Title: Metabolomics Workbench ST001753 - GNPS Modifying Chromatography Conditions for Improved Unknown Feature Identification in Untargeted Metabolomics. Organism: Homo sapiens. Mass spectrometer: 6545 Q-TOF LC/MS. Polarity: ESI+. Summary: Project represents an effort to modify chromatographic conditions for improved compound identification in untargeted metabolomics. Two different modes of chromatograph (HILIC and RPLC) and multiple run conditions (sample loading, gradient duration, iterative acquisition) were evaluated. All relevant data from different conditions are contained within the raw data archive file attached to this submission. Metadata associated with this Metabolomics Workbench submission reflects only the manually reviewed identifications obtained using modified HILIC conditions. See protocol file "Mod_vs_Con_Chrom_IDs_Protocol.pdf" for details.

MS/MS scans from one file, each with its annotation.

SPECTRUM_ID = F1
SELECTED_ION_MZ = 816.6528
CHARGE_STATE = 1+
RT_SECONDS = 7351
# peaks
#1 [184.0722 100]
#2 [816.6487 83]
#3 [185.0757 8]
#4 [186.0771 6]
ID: Ion C46H91NO8P+, likely [M+H]+ of C46H90NO8P; structure open. Class: Glycerophospholipids.
Peak formulas, by exact mass: m/z 184.0722 C5H15NO4P+ | m/z 816.6487 C46H91NO8P+ (precursor)

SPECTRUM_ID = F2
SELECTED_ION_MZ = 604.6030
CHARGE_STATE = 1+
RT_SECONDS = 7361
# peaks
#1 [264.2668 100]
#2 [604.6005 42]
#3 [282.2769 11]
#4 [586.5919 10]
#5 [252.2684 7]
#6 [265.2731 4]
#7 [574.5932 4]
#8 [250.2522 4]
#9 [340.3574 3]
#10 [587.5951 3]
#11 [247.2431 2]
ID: The ion is C40H78NO2+. Class: Sphingolipids.
Peak formulas, by exact mass: m/z 252.2684 C17H34N+ | m/z 264.2668 C18H34N+ | m/z 586.5919 C40H76NO+ loss of H2O | m/z 604.6005 C40H78NO2+ (precursor)

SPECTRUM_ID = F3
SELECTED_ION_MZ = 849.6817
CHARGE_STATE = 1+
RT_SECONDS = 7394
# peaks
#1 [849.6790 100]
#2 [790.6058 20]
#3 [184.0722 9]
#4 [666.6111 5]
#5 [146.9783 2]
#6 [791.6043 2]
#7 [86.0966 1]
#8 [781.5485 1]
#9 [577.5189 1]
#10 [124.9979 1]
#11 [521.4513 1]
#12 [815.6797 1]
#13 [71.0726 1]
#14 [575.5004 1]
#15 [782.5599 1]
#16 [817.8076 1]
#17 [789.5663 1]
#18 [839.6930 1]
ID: Lipid SM 43:2;O2 (C48H95N2O6P, [M+Na]+); chains and positions are not fixed.
Peak formulas, by exact mass: m/z 86.0966 C5H12N+ | m/z 124.9979 C4HN2O3+ | m/z 790.6058 C45H86NNaO6P+ loss of C3H9N | m/z 791.6043 C44H85N2NaO6P+ loss of C4H10 | m/z 849.6790 C48H95N2NaO6P+ (precursor)

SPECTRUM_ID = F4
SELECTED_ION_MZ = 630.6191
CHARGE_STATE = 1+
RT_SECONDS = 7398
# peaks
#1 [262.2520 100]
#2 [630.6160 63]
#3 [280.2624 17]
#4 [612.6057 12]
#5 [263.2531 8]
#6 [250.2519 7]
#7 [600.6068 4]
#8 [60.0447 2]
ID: The ion is C42H80NO2+.
Peak formulas, by exact mass: m/z 250.2519 C17H32N+ | m/z 262.2520 C18H32N+ | m/z 280.2624 C18H34NO+ | m/z 612.6057 C42H78NO+ loss of H2O | m/z 630.6160 C42H80NO2+ (precursor)

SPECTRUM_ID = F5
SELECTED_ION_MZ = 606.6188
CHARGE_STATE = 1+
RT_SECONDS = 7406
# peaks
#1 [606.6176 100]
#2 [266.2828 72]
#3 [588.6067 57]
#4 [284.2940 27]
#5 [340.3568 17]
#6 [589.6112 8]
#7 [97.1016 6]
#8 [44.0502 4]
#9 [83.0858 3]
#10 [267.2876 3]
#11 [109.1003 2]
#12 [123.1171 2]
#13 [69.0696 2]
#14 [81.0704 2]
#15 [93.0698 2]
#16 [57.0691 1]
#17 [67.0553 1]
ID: Level 3: related to Cer 40:1;O2, with -O (-15.9949 Da). That gives C40H79NO2 ([M+H]+). The link is tentative.
Peak formulas, by exact mass: m/z 93.0698 C7H9+ | m/z 97.1016 C7H13+ | m/z 109.1003 C8H13+ | m/z 123.1171 C9H15+ | m/z 266.2828 C18H36N+ | m/z 284.2940 C18H38NO+ | m/z 340.3568 C22H46NO+ | m/z 588.6067 C40H78NO+ loss of H2O | m/z 606.6176 C40H80NO2+ (precursor)

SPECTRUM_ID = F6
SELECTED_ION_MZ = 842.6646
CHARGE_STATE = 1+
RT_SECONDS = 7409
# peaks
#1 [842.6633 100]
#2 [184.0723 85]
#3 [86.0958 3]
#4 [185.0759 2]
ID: phosphatidylcholine; PC 40:2; C48H92NO8P; [M+H]+.
Peak formulas, by exact mass: m/z 184.0723 C5H15NO4P+ | m/z 842.6633 C48H93NO8P+ (precursor)

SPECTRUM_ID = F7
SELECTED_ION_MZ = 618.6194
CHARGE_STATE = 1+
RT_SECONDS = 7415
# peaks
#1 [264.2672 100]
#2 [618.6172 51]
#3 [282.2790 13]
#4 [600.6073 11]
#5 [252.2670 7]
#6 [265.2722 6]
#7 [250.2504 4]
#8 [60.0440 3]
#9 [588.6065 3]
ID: The ion is C41H80NO2+. Class: Sphingolipids.
Peak formulas, by exact mass: m/z 252.2670 C17H34N+ | m/z 264.2672 C18H34N+ | m/z 282.2790 C18H36NO+ | m/z 600.6073 C41H78NO+ loss of H2O | m/z 618.6172 C41H80NO2+ (precursor)

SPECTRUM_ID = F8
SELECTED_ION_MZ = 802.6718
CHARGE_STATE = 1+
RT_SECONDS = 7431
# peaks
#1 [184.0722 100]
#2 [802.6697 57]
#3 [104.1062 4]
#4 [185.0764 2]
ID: ether phosphatidylcholine; PC O-38:1; C46H92NO7P; [M+H]+. Sum composition; the individual chains are not resolved.
Peak formulas, by exact mass: m/z 184.0722 C5H15NO4P+ | m/z 802.6697 C46H93NO7P+ (precursor)

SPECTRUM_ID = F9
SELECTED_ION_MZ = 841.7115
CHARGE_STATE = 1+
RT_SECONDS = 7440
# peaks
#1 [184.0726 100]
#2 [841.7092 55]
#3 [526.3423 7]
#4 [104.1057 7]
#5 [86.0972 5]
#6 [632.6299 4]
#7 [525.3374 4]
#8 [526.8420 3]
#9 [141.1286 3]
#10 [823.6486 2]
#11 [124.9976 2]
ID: Level 3: SM 44:2;O2 | C49H97N2O6P | [M+H]+. Sum composition; the individual chains are not resolved.
Peak formulas, by exact mass: m/z 86.0972 C5H12N+ | m/z 184.0726 C5H15NO4P+ | m/z 841.7092 C49H98N2O6P+ (precursor)

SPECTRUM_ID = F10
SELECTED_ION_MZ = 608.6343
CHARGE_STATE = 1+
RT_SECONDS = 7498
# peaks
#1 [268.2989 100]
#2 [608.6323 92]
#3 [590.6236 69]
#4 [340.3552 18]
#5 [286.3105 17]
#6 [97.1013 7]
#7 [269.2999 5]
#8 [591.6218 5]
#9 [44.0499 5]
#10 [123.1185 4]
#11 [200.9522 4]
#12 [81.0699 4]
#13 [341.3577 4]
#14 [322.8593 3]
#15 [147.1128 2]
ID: Ion C40H82NO2+, likely [M+H]+ of C40H81NO2; structure open.
Structure candidates for C40H81NO2 [M+H]+, most likely first: N-[(2S,3R)-3-hydroxyoctadecan-2-yl]docosanamide, CCCCCCCCCCCCCCCCCCCCCC(=O)NC(C)C(O)CCCCCCCCCCCCCCC, p=0.30 | other, p=0.70
Peak formulas, by exact mass: m/z 44.0499 C2H6N+ | m/z 97.1013 C7H13+ | m/z 268.2989 C18H38N+ | m/z 286.3105 C18H40NO+ | m/z 340.3552 C22H46NO+ | m/z 590.6236 C40H80NO+ loss of H2O | m/z 608.6323 C40H82NO2+ (precursor)

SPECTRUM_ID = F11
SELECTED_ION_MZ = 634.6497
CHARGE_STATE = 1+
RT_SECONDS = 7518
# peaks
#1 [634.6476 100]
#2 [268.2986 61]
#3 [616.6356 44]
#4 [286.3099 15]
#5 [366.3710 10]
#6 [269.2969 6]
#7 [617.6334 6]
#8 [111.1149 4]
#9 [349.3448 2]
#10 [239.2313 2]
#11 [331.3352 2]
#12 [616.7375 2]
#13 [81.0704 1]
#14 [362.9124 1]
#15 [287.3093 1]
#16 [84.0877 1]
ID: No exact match. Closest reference: Cer 42:1;O2 ([M+H]+ 650.6446), shifted by -15.9949 (-O). Ion C42H84NO2+, neutral C42H83NO2. Treat the relationship as a lead only.
Peak formulas, by exact mass: m/z 268.2986 C18H38N+ | m/z 286.3099 C18H40NO+ | m/z 331.3352 C24H43+ | m/z 349.3448 C24H45O+ | m/z 366.3710 C24H48NO+ | m/z 616.6356 C42H82NO+ loss of H2O | m/z 634.6476 C42H84NO2+ (precursor)

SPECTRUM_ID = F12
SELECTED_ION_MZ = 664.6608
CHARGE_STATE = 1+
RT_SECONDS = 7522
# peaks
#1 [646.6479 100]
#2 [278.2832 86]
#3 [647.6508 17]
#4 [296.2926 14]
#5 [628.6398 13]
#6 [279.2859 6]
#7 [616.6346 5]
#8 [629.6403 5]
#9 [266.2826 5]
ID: Ion C43H86NO3+, likely [M+H]+ of C43H85NO3; structure open. Class: Sphingolipids.
Peak formulas, by exact mass: m/z 266.2826 C18H36N+ | m/z 278.2832 C19H36N+ | m/z 296.2926 C19H38NO+ | m/z 616.6346 C42H82NO+ loss of CH4O2 | m/z 628.6398 C43H82NO+ loss of 2 H2O | m/z 646.6479 C43H84NO2+ loss of H2O

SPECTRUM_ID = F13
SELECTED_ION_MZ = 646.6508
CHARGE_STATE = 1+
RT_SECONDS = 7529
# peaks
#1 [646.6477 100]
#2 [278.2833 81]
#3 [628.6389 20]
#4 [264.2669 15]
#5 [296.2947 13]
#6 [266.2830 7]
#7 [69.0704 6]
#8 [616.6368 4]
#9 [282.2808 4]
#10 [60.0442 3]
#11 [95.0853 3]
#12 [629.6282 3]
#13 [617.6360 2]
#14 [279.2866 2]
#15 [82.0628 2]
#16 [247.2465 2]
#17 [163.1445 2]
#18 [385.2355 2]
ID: The ion is C43H84NO2+. Class: Sphingolipids.
Peak formulas, by exact mass: m/z 60.0442 C2H6NO+ | m/z 69.0704 C5H9+ | m/z 264.2669 C18H34N+ | m/z 266.2830 C18H36N+ | m/z 278.2833 C19H36N+ | m/z 296.2947 C19H38NO+ | m/z 616.6368 C42H82NO+ loss of CH2O | m/z 628.6389 C43H82NO+ loss of H2O | m/z 646.6477 C43H84NO2+ (precursor)

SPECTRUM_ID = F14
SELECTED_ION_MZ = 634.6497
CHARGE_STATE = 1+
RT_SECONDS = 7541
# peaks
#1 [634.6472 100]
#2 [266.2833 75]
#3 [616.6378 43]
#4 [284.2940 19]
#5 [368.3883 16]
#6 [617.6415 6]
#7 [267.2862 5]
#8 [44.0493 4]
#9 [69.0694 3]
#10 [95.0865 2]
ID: The ion is C42H84NO2+.
Peak formulas, by exact mass: m/z 44.0493 C2H6N+ | m/z 266.2833 C18H36N+ | m/z 284.2940 C18H38NO+ | m/z 368.3883 C24H50NO+ | m/z 616.6378 C42H82NO+ loss of H2O | m/z 634.6472 C42H84NO2+ (precursor)

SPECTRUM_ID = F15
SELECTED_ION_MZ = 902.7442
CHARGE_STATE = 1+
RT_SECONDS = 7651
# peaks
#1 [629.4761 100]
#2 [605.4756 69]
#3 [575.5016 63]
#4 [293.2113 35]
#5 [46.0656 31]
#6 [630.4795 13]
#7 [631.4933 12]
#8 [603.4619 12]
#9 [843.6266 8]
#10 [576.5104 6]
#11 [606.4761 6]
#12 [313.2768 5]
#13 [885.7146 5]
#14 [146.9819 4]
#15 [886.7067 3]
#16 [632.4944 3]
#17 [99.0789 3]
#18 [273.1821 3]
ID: The ion is C55H100NO8+. Class: Glycerolipids.
Peak formulas, by exact mass: m/z 293.2113 C18H29O3+ | m/z 575.5016 C37H67O4+ | m/z 603.4619 C37H63O6+ | m/z 605.4756 C37H65O6+ | m/z 629.4761 C39H65O6+ | m/z 631.4933 C39H67O6+ | m/z 885.7146 C55H97O8+ loss of NH3

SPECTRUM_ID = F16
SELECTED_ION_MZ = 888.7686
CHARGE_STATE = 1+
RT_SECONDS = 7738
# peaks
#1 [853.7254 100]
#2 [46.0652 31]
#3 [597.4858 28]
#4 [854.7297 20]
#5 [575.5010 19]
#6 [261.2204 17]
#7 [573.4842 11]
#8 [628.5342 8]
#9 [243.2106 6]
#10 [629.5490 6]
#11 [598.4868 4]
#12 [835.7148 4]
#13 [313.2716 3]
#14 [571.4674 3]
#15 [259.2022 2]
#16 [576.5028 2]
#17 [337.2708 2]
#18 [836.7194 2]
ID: The ion is C55H102NO7+. Class: Glycerolipids.
Peak formulas, by exact mass: m/z 243.2106 C18H27+ | m/z 261.2204 C18H29O+ | m/z 573.4842 C37H65O4+ | m/z 575.5010 C37H67O4+ | m/z 629.5490 C41H73O4+ | m/z 835.7148 C55H95O5+ loss of 2 H2O + NH3 | m/z 853.7254 C55H97O6+ loss of H2O + NH3

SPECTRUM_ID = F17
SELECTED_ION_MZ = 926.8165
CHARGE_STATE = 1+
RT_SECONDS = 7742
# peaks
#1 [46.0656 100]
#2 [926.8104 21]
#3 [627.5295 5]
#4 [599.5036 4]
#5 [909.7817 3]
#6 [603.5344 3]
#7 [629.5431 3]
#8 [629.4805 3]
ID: The ion is C59H108NO6+. Class: Glycerolipids.

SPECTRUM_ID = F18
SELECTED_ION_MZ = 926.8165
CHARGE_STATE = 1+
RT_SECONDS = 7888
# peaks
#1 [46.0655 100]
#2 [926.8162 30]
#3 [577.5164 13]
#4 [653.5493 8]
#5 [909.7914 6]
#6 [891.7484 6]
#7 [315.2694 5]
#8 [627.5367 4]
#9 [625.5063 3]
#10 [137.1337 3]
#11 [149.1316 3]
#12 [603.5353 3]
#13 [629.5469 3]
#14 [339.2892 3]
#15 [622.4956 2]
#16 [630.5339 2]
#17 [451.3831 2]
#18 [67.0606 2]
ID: The ion is C59H108NO6+.
Peak formulas, by exact mass: m/z 577.5164 C37H69O4+ | m/z 653.5493 C43H73O4+ | m/z 909.7914 C59H105O6+ loss of NH3 | m/z 926.8162 C59H108NO6+ (precursor)

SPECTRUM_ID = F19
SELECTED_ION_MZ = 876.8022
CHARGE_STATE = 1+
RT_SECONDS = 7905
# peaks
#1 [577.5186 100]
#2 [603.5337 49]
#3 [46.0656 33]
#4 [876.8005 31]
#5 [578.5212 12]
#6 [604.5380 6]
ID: The ion is C55H106NO6+. Class: Glycerolipids.
Peak formulas, by exact mass: m/z 577.5186 C37H69O4+ | m/z 603.5337 C39H71O4+ | m/z 876.8005 C55H106NO6+ (precursor)

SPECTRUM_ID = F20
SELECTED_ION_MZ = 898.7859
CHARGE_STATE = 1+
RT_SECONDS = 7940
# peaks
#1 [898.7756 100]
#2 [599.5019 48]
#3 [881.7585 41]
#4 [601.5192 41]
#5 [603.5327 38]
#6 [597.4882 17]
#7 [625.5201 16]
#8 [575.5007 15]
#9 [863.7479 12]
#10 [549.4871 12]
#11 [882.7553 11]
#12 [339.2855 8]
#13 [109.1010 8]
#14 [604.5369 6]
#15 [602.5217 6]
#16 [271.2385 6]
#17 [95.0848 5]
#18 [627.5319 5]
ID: The ion is C57H104NO6+. Class: Glycerolipids.
Peak formulas, by exact mass: m/z 95.0848 C7H11+ | m/z 109.1010 C8H13+ | m/z 549.4871 C35H65O4+ | m/z 575.5007 C37H67O4+ | m/z 597.4882 C39H65O4+ | m/z 599.5019 C39H67O4+ | m/z 601.5192 C39H69O4+ | m/z 603.5327 C39H71O4+ | m/z 625.5201 C41H69O4+ | m/z 627.5319 C41H71O4+ | m/z 863.7479 C57H99O5+ loss of H2O + NH3 | m/z 881.7585 C57H101O6+ loss of NH3 | m/z 882.7553 C56H100NO6+ loss of CH4 | m/z 898.7756 C57H104NO6+ (precursor)

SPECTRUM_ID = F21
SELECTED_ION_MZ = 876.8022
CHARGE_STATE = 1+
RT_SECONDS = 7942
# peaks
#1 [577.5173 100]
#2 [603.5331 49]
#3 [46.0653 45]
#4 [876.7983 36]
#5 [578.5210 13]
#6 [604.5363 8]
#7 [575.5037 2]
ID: The ion is C55H106NO6+. Class: Glycerolipids.
Peak formulas, by exact mass: m/z 577.5173 C37H69O4+ | m/z 603.5331 C39H71O4+ | m/z 876.7983 C55H106NO6+ (precursor)

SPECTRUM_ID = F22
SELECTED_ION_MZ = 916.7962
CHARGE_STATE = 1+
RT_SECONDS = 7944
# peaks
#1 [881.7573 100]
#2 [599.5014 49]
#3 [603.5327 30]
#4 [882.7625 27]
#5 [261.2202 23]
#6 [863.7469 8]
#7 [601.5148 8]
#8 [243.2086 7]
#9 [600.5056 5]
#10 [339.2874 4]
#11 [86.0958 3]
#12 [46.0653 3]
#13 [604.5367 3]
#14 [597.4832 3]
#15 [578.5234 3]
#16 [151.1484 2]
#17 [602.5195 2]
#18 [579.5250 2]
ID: Best ion formula, uncertain: C57H106NO7+.
Peak formulas, by exact mass: m/z 261.2202 C18H29O+ | m/z 339.2874 C21H39O3+ | m/z 599.5014 C39H67O4+ | m/z 601.5148 C39H69O4+ | m/z 603.5327 C39H71O4+ | m/z 863.7469 C57H99O5+ loss of 2 H2O + NH3 | m/z 881.7573 C57H101O6+ loss of H2O + NH3

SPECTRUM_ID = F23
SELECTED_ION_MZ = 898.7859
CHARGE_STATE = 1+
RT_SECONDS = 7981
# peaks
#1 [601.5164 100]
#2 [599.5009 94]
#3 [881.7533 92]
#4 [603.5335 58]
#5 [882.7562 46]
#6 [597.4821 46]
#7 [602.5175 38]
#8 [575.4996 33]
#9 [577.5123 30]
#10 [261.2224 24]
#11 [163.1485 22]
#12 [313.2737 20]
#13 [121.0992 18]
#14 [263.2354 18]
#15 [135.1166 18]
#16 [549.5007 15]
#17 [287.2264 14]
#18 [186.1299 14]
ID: The ion is C57H104NO6+. Class: Glycerolipids.
Peak formulas, by exact mass: m/z 135.1166 C10H15+ | m/z 163.1485 C12H19+ | m/z 263.2354 C18H31O+ | m/z 313.2737 C19H37O3+ | m/z 549.5007 C39H65O+ | m/z 575.4996 C37H67O4+ | m/z 599.5009 C39H67O4+ | m/z 601.5164 C39H69O4+ | m/z 603.5335 C39H71O4+ | m/z 881.7533 C57H101O6+ loss of NH3 | m/z 882.7562 C56H100NO6+ loss of CH4

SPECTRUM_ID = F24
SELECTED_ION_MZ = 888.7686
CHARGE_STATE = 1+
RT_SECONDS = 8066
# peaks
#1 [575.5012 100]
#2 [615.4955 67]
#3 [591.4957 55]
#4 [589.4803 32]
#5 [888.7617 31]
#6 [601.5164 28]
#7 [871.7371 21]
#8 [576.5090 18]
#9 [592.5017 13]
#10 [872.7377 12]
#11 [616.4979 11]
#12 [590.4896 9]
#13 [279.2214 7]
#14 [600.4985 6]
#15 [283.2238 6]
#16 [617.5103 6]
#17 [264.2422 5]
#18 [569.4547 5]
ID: The ion is C55H102NO7+. Class: Glycerolipids.
Peak formulas, by exact mass: m/z 575.5012 C37H67O4+ | m/z 576.5090 C37H68O4+• | m/z 589.4803 C37H65O5+ | m/z 591.4957 C37H67O5+ | m/z 600.4985 C38H66NO4+ | m/z 601.5164 C39H69O4+ | m/z 615.4955 C39H67O5+ | m/z 617.5103 C39H69O5+ | m/z 871.7371 C55H99O7+ loss of NH3 | m/z 888.7617 C55H102NO7+ (precursor)

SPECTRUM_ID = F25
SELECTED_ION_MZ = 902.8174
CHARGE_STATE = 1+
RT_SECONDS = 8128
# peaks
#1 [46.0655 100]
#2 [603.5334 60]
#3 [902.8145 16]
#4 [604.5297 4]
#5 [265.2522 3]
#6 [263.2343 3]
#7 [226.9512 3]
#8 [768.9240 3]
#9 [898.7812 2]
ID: The ion is C57H108NO6+. Class: Glycerolipids.
Peak formulas, by exact mass: m/z 603.5334 C39H71O4+ | m/z 604.5297 C38H70NO4+ | m/z 902.8145 C57H108NO6+ (precursor)

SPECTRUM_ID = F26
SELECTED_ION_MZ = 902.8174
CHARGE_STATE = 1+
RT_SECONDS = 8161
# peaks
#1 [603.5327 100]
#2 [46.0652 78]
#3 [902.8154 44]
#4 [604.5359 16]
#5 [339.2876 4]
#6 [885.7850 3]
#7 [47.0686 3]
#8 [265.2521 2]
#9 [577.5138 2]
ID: The ion is C57H108NO6+. Class: Glycerolipids.
Peak formulas, by exact mass: m/z 603.5327 C39H71O4+ | m/z 902.8154 C57H108NO6+ (precursor)

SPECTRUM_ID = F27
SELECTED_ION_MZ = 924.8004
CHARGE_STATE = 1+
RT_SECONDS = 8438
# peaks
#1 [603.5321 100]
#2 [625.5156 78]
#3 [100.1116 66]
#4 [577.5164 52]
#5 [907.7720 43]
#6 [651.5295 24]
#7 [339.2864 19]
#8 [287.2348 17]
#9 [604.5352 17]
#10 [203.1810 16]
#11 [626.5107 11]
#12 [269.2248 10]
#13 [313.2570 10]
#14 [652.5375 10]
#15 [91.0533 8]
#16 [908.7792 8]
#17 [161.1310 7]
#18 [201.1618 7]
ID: The ion is C59H106NO6+. Class: Glycerolipids.
Peak formulas, by exact mass: m/z 91.0533 C7H7+ | m/z 269.2248 C20H29+ | m/z 577.5164 C37H69O4+ | m/z 603.5321 C39H71O4+ | m/z 625.5156 C41H69O4+ | m/z 626.5107 C40H68NO4+ | m/z 907.7720 C59H103O6+ loss of NH3

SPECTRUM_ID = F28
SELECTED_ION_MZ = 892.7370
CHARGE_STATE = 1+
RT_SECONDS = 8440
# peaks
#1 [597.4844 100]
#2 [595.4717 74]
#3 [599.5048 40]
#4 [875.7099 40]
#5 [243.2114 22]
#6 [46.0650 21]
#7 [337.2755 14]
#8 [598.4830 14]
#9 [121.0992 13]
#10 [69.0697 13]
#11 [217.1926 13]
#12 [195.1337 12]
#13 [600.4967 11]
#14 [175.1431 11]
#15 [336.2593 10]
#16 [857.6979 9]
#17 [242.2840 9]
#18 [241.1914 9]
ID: The ion is C57H98NO6+. Class: Glycerolipids.
Peak formulas, by exact mass: m/z 69.0697 C5H9+ | m/z 242.2840 C16H36N+ | m/z 243.2114 C18H27+ | m/z 337.2755 C24H35N+• | m/z 595.4717 C39H63O4+ | m/z 597.4844 C39H65O4+ | m/z 598.4830 C38H64NO4+ | m/z 600.4967 C38H66NO4+ | m/z 857.6979 C57H93O5+ loss of H2O + NH3 | m/z 875.7099 C57H95O6+ loss of NH3

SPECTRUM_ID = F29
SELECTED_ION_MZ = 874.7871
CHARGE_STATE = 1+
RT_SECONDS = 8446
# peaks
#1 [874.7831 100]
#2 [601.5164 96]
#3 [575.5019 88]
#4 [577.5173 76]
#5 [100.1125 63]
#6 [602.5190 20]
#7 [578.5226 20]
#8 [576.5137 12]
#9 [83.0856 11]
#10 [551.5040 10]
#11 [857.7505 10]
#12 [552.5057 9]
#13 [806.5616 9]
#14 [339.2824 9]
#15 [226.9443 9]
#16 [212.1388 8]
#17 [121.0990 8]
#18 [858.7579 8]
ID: The ion is C55H104NO6+. Class: Glycerolipids.
Peak formulas, by exact mass: m/z 83.0856 C6H11+ | m/z 551.5040 C35H67O4+ | m/z 575.5019 C37H67O4+ | m/z 577.5173 C37H69O4+ | m/z 601.5164 C39H69O4+ | m/z 874.7831 C55H104NO6+ (precursor)
